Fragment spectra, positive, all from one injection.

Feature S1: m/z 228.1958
strong (>30%): 67.0546 [C5H7+] 81.0701 [C6H9+] 83.0857 [C6H11+] 95.0856 [C7H11+] 97.1013 [C7H13+] 109.1014 [C8H13+] 175.1484 [C13H19+ (2 H2O + NH3 lost)]
medium (5-30%): 55.0547 [C4H7+] 69.0702 [C5H9+] 93.0699 [C7H9+] 119.0858 [C9H11+] 125.0964 [C8H13O+] 133.1015 [C10H13+ (C3H13NO2 lost)] 193.1593 [C13H21O+ (H2O + NH3 lost)]
Annotation: The ion is C13H26NO2+. Retention 4.0 min.

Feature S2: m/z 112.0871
strong (>30%): 70.0654 [C4H8N+ (CH2N2 lost)] 83.0605 [C4H7N2+ (CH3N lost)] 112.0871 [precursor]
medium (5-30%): 54.0344 [C3H4N+ (C2H6N2 lost)] 68.0498 [C4H6N+ (CH4N2 lost)] 71.0607 [C3H7N2+ (C2H3N lost)] 85.0762 [C4H9N2+ (HCN lost)] 95.0604 [C5H7N2+ (NH3 lost)] 96.0808
weak (<5%): 56.0500 [C3H6N+ (C2H4N2 lost)] 58.0656 72.0447 72.0811 89.0021
Annotation: The ion is C5H10N3+. Retention 7.0 min.

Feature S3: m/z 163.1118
strong (>30%): 107.0493 [C7H7O+ (C4H8 lost)] 135.0807 [C9H11O+ (C2H4 lost)] 163.1117 [precursor]
medium (5-30%): 108.0525 136.0841 139.9826
weak (<5%): 100.0244 116.9663
Annotation: The ion is C11H15O+. Retention 3.7 min.
Structure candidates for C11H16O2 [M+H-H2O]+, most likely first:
1-(4-ethoxyphenyl)propan-1-ol, CCOc1ccc(C(O)CC)cc1 0.18
other 0.82

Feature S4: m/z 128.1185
strong (>30%): 70.0655 [C4H8N+ (C2H6N2 lost)] 111.0918 [C6H11N2+ (NH3 lost)]
medium (5-30%): 59.0609 [C2H7N2+ (C4H7N lost)] 60.0449 82.0654 [C5H8N+ (CH6N2 lost)] 83.0606 [C4H7N2+ (C2H7N lost)] 85.0761 [C4H9N2+ (C2H5N lost)] 86.0065 86.0602 111.9685 112.0951 128.1186 [precursor]
weak (<5%): 58.0656 [C3H8N+ (C3H6N2 lost)] 84.0809 [C5H10N+ (CH4N2 lost)]
Annotation: The ion is C6H14N3+. Retention 6.6 min.
Structure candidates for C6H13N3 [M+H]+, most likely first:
2-(2-methyl-4,5-dihydroimidazol-1-yl)ethanamine, CC1=NCCN1CCN 0.10
other 0.90

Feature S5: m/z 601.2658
strong (>30%): 299.1390 [C17H19N2O3+]
medium (5-30%): 243.1129 [C14H15N2O2+] 285.1234 [C16H17N2O3+] 300.1428 303.1339 [C16H19N2O4+]
weak (<5%): 255.1125 271.1441 301.1184 301.1561 304.1370
Annotation: The ion is C33H37N4O7+. Class: Tetrapyrroles and derivatives. Retention 4.2 min.

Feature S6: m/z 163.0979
strong (>30%): 81.0449 [C4H5N2+ (C4H6N2 lost)] 82.0527 122.0715 [C6H8N3+ (C2H3N lost)] 123.0793 [C6H9N3+•] 163.0978 [precursor]
medium (5-30%): 54.0344 [C3H4N+] 83.0605 [C4H7N2+ (C4H4N2 lost)] 97.0760 [C5H9N2+ (C3H2N2 lost)] 107.0606 [C6H7N2+ (C2H4N2 lost)] 121.1014 124.0873 [C6H10N3+ (C2HN lost)] 136.0874 [C7H10N3+ (HCN lost)] 140.0822 148.0873
Annotation: The ion is C8H11N4+. Retention 7.0 min.

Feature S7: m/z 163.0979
strong (>30%): 54.0344 [C3H4N+] 81.0449 [C4H5N2+ (C4H6N2 lost)] 82.0527 122.0715 [C6H8N3+ (C2H3N lost)] 123.0793 [C6H9N3+•] 136.0874 [C7H10N3+ (HCN lost)] 163.0979 [precursor]
medium (5-30%): 83.0605 [C4H7N2+ (C4H4N2 lost)] 95.0605 [C5H7N2+ (C3H4N2 lost)] 97.0761 [C5H9N2+ (C3H2N2 lost)] 107.0605 [C6H7N2+ (C2H4N2 lost)] 124.0872 [C6H10N3+ (C2HN lost)] 140.0824 148.0872
Annotation: The ion is C8H11N4+. Retention 7.1 min.

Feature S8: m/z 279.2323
strong (>30%): 67.0546 [C5H7+] 81.0701 [C6H9+] 95.0856 [C7H11+] 109.1014 [C8H13+]
medium (5-30%): 57.0704 [C4H9+] 69.0704 [C5H9+] 91.8884 96.0891 97.0651 [C6H9O+] 123.1171 [C9H15+] 137.1331 [C10H17+] 149.0238 221.1149 279.2323 [precursor]
Annotation: The ion is C18H31O2+. Retention 7.2 min.

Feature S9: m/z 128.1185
strong (>30%): 70.0655 [C4H8N+ (C2H6N2 lost)] 85.0761 [C4H9N2+ (C2H5N lost)] 111.0918 [C6H11N2+ (NH3 lost)]
medium (5-30%): 59.0609 [C2H7N2+ (C4H7N lost)] 60.0448 83.0605 [C4H7N2+ (C2H7N lost)] 112.0952 128.1185 [precursor]
weak (<5%): 71.0688 72.0811 84.0809 86.0601 87.0917
Annotation: The ion is C6H14N3+. Retention 7.2 min.
Structure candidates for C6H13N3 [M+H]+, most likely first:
2-(2-methyl-4,5-dihydroimidazol-1-yl)ethanamine, CC1=NCCN1CCN 0.10
other 0.90

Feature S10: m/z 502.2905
strong (>30%): 339.2892 [C21H39O3+] 459.2483 [C21H41NaO7P+ (C2H5N lost)]
medium (5-30%): 95.0855 [C7H11+] 109.1014 [C8H13+] 120.9663 145.9980 [C2H6NNaO3P+] 164.0083 [C2H8NNaO4P+] 176.9925 [C3H7NaO5P+] 195.0036 [C3H9NaO6P+] 340.2930 379.2827 [C21H40NaO4+] 441.2373 [C21H39NaO6P+ (C2H7NO lost)] 460.2520 502.2896 [precursor]
Annotation: Lipid LPE 18:1 (C23H46NO7P, [M+Na]+), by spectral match. Double-bond position and branching are not determined. Retention 5.3 min.

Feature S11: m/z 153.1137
strong (>30%): 111.0918 [C6H11N2+ (CH2N2 lost)] 112.0871 [C5H10N3+ (C2H3N lost)] 153.1136 [precursor]
medium (5-30%): 70.0654 [C4H8N+ (C3H5N3 lost)] 71.0606 [C3H7N2+ (C4H6N2 lost)] 72.0810 [C4H10N+ (C3H3N3 lost)] 85.0761 [C4H9N2+ (C3H4N2 lost)] 95.0604 [C5H7N2+ (C2H6N2 lost)] 109.0763 [C6H9N2+ (CH4N2 lost)] 110.0715 [C5H8N3+ (C2H5N lost)] 111.0792 113.1074 [C6H13N2+ (CN2 lost)] 114.1028 [C5H12N3+ (C2HN lost)] 136.0873 [C7H10N3+ (NH3 lost)]
Annotation: The ion is C7H13N4+. Retention 7.0 min.

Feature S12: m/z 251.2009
strong (>30%): 67.0546 [C5H7+] 81.0700 [C6H9+] 95.0856 [C7H11+] 121.1014 [C9H13+] 135.1171 [C10H15+] 251.2004 [precursor]
medium (5-30%): 79.0544 [C6H7+] 93.0700 [C7H9+] 107.0857 [C8H11+] 109.1013 [C8H13+] 123.1170 [C9H15+] 149.1326 [C11H17+] 163.1118 [C11H15O+ (C5H12O lost)] 184.8895
Annotation: The ion is C16H27O2+. Retention 7.0 min.

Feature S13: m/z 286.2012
strong (>30%): 85.0285 [C4H5O2+] 286.2013 [precursor]
medium (5-30%): 60.0812 [C3H10N+] 227.1278 [C12H19O4+ (C3H9N lost)]
weak (<5%): 86.0318 97.1012 121.0650 [C8H9O+] 125.0964 144.0658 [C6H10NO3+] 144.1022 147.1170 193.0866 203.0716 251.1280
Annotation: acylcarnitine; CAR 8:1; C15H27NO4; [M+H]+. The chain is known only by its carbons and double bonds. Retention 3.3 min.

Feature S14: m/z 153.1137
strong (>30%): 111.0919 [C6H11N2+ (CH2N2 lost)] 112.0871 [C5H10N3+ (C2H3N lost)] 153.1137 [precursor]
medium (5-30%): 70.0655 [C4H8N+ (C3H5N3 lost)] 71.0607 [C3H7N2+ (C4H6N2 lost)] 72.0811 [C4H10N+ (C3H3N3 lost)] 85.0762 [C4H9N2+ (C3H4N2 lost)] 89.0020 95.0604 [C5H7N2+ (C2H6N2 lost)] 110.0714 [C5H8N3+ (C2H5N lost)] 111.0792 113.9639 114.1029 [C5H12N3+ (C2HN lost)] 136.0874 [C7H10N3+ (NH3 lost)]
Annotation: The ion is C7H13N4+. Retention 6.8 min.

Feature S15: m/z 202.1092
strong (>30%): 161.0823 [C8H9N4+ (C2H3N lost)] 202.1093 [precursor]
medium (5-30%): 79.0293 [C4H3N2+] 93.0447 [C5H5N2+] 120.0560 [C6H6N3+ (C4H6N2 lost)] 121.0638 122.0715 [C6H8N3+ (C4H4N2 lost)] 128.1438 134.0717 [C7H8N3+ (C3H4N2 lost)] 135.0669 [C6H7N4+ (C4H5N lost)] 136.0873 [C7H10N3+ (C3H2N2 lost)] 167.1064 175.0979 [C9H11N4+ (HCN lost)] 179.0929
Annotation: The ion is C10H12N5+. Retention 7.2 min.

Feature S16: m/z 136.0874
strong (>30%): 95.0604 [C5H7N2+ (C2H3N lost)] 96.0682 109.0762 [C6H9N2+ (HCN lost)] 136.0874 [precursor]
medium (5-30%): 55.0422 56.0500 [C3H6N+ (C4H4N2 lost)] 68.0498 [C4H6N+ (C3H4N2 lost)] 69.0450 [C3H5N2+ (C4H5N lost)] 93.0448 [C5H5N2+ (C2H5N lost)] 96.0557 [C4H6N3+ (C3H4 lost)] 97.0762 [C5H9N2+ (C2HN lost)] 110.0714 [C5H8N3+ (C2H2 lost)] 111.0555 134.0716
Annotation: The ion is C7H10N3+. Retention 7.1 min.

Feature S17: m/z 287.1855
strong (>30%): 85.0285 [C4H5O2+] 90.9767 119.0857 [C9H11+] 137.0964 [C9H13O+] 147.1172 [C11H15+] 201.1128 [C10H17O4+ (C5H10O lost)] 229.1434 [C12H21O4+ (C3H6O lost)] 269.1747 [C15H25O4+ (H2O lost)]
medium (5-30%): 95.0856 [C7H11+] 109.1014 [C8H13+] 165.1276 [C11H17O+] 183.1020 [C10H15O3+] 220.9349 271.1122
Annotation: Ion C15H27O5+, likely [M+H]+ of C15H26O5; structure open. Retention 3.3 min.

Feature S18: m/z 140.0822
strong (>30%): 74.0967 98.0714 [C4H8N3+ (C2H2O lost)] 122.0715 [C6H8N3+ (H2O lost)] 140.0822 [precursor]
medium (5-30%): 56.0500 [C3H6N+ (C3H4N2O lost)] 58.0292 [C2H4NO+ (C4H6N2 lost)] 59.0608 [C2H7N2+ (C4H3NO lost)] 81.0449 [C4H5N2+ (C2H5NO lost)] 95.0604 [C5H7N2+ (CH3NO lost)] 97.0761 [C5H9N2+ (HNCO lost)] 99.0554 [C4H7N2O+ (C2H3N lost)] 99.0917 100.0505 [C3H6N3O+ (C3H4 lost)] 123.0919
Annotation: Ion C6H10N3O+, likely [M+H]+ of C6H9N3O; structure open. Retention 7.0 min.

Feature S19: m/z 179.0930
strong (>30%): 137.0826 [C6H9N4+ (C2H2O lost)]
medium (5-30%): 95.0604 [C5H7N2+ (C3H4N2O lost)] 96.0555 [C4H6N3+ (C4H5NO lost)] 97.0761 [C5H9N2+ (C3H2N2O lost)] 110.0714 [C5H8N3+ (C3H3NO lost)] 111.0918 [C6H11N2+ (C2N2O lost)] 112.0871 [C5H10N3+ (C3HNO lost)] 120.0558 [C6H6N3+ (C2H5NO lost)] 136.0874 [C7H10N3+ (HNCO lost)] 138.0859 138.1030 139.0982 161.0823 [C8H9N4+ (H2O lost)] 179.0931 [precursor]
Annotation: The ion is C8H11N4O+. Retention 7.2 min.

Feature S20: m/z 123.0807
strong (>30%): 70.0129 79.0181 [C5H3O+ (C3H8 lost)] 123.0807 [precursor]
medium (5-30%): 56.9653 88.0233 95.0856 [C7H11+ (CO lost)] 100.0244
weak (<5%): 61.0077 67.0547 79.0545 [C6H7+ (C2H4O lost)] 81.0701 [C6H9+ (C2H2O lost)] 83.0605 84.0446 96.0444
Annotation: Ion C8H11O+, likely [M+H]+ of C8H10O; structure open. Retention 3.0 min.

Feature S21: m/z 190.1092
strong (>30%): 148.0872 [C8H10N3+ (CH2N2 lost)] 149.0824 [C7H9N4+ (C2H3N lost)] 190.1091 [precursor]
medium (5-30%): 67.0294 [C3H3N2+] 107.0605 [C6H7N2+ (C3H5N3 lost)] 108.0556 [C5H6N3+ (C4H6N2 lost)] 109.0636 109.0763 [C6H9N2+ (C3H3N3 lost)] 110.0715 [C5H8N3+ (C4H4N2 lost)] 122.0715 [C6H8N3+ (C3H4N2 lost)] 124.0872 [C6H10N3+ (C3H2N2 lost)] 150.0903 [C7H10N4+•] 163.0977 [C8H11N4+ (HCN lost)] 173.0826 [C9H9N4+ (NH3 lost)]
Annotation: The ion is C9H12N5+. Retention 7.2 min.

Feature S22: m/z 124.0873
strong (>30%): 124.0872 [precursor]
medium (5-30%): 81.0449 [C4H5N2+ (C2H5N lost)] 82.0527 83.0605 [C4H7N2+ (C2H3N lost)] 84.0445
weak (<5%): 54.0344 [C3H4N+ (C3H6N2 lost)] 56.0500 [C3H6N+ (C3H4N2 lost)] 59.0609 [C2H7N2+ (C4H3N lost)] 68.0498 [C4H6N+ (C2H4N2 lost)] 70.0654 [C4H8N+ (C2H2N2 lost)] 95.0604 [C5H7N2+ (CH3N lost)] 96.0682 97.0761 [C5H9N2+ (HCN lost)] 107.0605 [C6H7N2+ (NH3 lost)]
Annotation: The ion is C6H10N3+. Retention 7.2 min.

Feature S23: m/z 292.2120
strong (>30%): 100.0758 [C5H10NO+] 128.1074 [C7H14NO+] 151.0754 [C9H11O2+]
medium (5-30%): 61.0478 68.0583 81.0702 [C6H9+] 83.0858 [C6H11+] 94.0323 128.0572 157.0495 [C7H9O4+] 179.1067 [C11H15O2+]
Annotation: Best ion formula, uncertain: C14H30NO5+. Retention 3.6 min.

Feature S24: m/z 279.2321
strong (>30%): 67.0546 [C5H7+] 81.0701 [C6H9+] 95.0856 [C7H11+] 109.1014 [C8H13+]
medium (5-30%): 69.0703 [C5H9+] 83.0857 [C6H11+] 93.0700 [C7H9+] 107.0856 [C8H11+] 121.1014 [C9H13+] 123.1171 [C9H15+] 137.1328 [C10H17+] 149.0236 173.1328 279.2321 [precursor]
Annotation: The ion is C18H31O2+. Retention 6.8 min.

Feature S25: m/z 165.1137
strong (>30%): 124.0872 [C6H10N3+ (C2H3N lost)]
medium (5-30%): 59.0609 [C2H7N2+] 83.0605 [C4H7N2+ (C4H6N2 lost)] 84.9598 107.0605 [C6H7N2+ (C2H6N2 lost)] 120.0810 122.0716 [C6H8N3+ (C2H5N lost)] 125.0712 125.0825 [C5H9N4+ (C3H4 lost)] 148.0872 [C8H10N3+ (NH3 lost)] 165.1136 [precursor]
weak (<5%): 123.0795 125.0906 149.0711
Annotation: The ion is C8H13N4+. Retention 6.5 min.

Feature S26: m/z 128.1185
strong (>30%): 70.0655 [C4H8N+ (C2H6N2 lost)] 85.0761 [C4H9N2+ (C2H5N lost)] 111.0918 [C6H11N2+ (NH3 lost)]
medium (5-30%): 59.0609 [C2H7N2+ (C4H7N lost)] 60.0449 112.0951 128.1185 [precursor]
weak (<5%): 71.0688 72.0811 83.0605 [C4H7N2+ (C2H7N lost)] 84.0810 86.0795 87.0917
Annotation: The ion is C6H14N3+. Retention 7.0 min.
Structure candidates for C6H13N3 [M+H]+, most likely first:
2-(2-methyl-4,5-dihydroimidazol-1-yl)ethanamine, CC1=NCCN1CCN 0.10
other 0.90

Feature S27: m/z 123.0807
strong (>30%): 70.0129 79.0181 [C5H3O+ (C3H8 lost)] 123.0807 [precursor]
medium (5-30%): 56.9653 81.0700 [C6H9+ (C2H2O lost)] 83.0605 88.0232
weak (<5%): 61.0077 67.0545 81.0145 82.0139 84.0445 95.0856 100.0245
Annotation: The ion is C8H11O+. May be an in-source fragment. Retention 3.4 min.

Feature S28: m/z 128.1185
strong (>30%): 70.0655 [C4H8N+ (C2H6N2 lost)] 85.0762 [C4H9N2+ (C2H5N lost)] 111.0919 [C6H11N2+ (NH3 lost)]
medium (5-30%): 59.0609 [C2H7N2+ (C4H7N lost)] 60.0449 83.0605 [C4H7N2+ (C2H7N lost)] 112.0952 128.1185 [precursor]
weak (<5%): 58.0656 68.0500 72.0811 84.0809 86.0065 86.0601
Annotation: The ion is C6H14N3+. Retention 6.8 min.
Structure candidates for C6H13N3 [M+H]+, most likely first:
2-(2-methyl-4,5-dihydroimidazol-1-yl)ethanamine, CC1=NCCN1CCN 0.10
other 0.90

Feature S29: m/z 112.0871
strong (>30%): 70.0655 [C4H8N+ (CH2N2 lost)] 83.0605 [C4H7N2+ (CH3N lost)] 112.0871 [precursor]
medium (5-30%): 54.0344 [C3H4N+ (C2H6N2 lost)] 68.0498 [C4H6N+ (CH4N2 lost)] 71.0607 [C3H7N2+ (C2H3N lost)] 85.0761 [C4H9N2+ (HCN lost)] 95.0604 [C5H7N2+ (NH3 lost)] 96.0808
weak (<5%): 56.0500 [C3H6N+ (C2H4N2 lost)] 58.0656 [C3H8N+ (C2H2N2 lost)] 69.0451 72.0811 [C4H10N+ (CN2 lost)] 89.0020
Annotation: The ion is C5H10N3+. Retention 7.2 min.

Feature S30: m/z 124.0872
strong (>30%): 124.0872 [precursor]
medium (5-30%): 82.0527 83.0605 [C4H7N2+ (C2H3N lost)] 84.0445
weak (<5%): 54.0344 [C3H4N+ (C3H6N2 lost)] 56.0500 [C3H6N+ (C3H4N2 lost)] 59.0609 [C2H7N2+ (C4H3N lost)] 68.0498 [C4H6N+ (C2H4N2 lost)] 70.0655 [C4H8N+ (C2H2N2 lost)] 81.0449 [C4H5N2+ (C2H5N lost)] 96.0682 97.0761 [C5H9N2+ (HCN lost)] 107.0605 [C6H7N2+ (NH3 lost)] 109.0762
Annotation: The ion is C6H10N3+. Retention 7.0 min.

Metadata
Organism: Homo sapiens
MS platform: Q Exactive
Study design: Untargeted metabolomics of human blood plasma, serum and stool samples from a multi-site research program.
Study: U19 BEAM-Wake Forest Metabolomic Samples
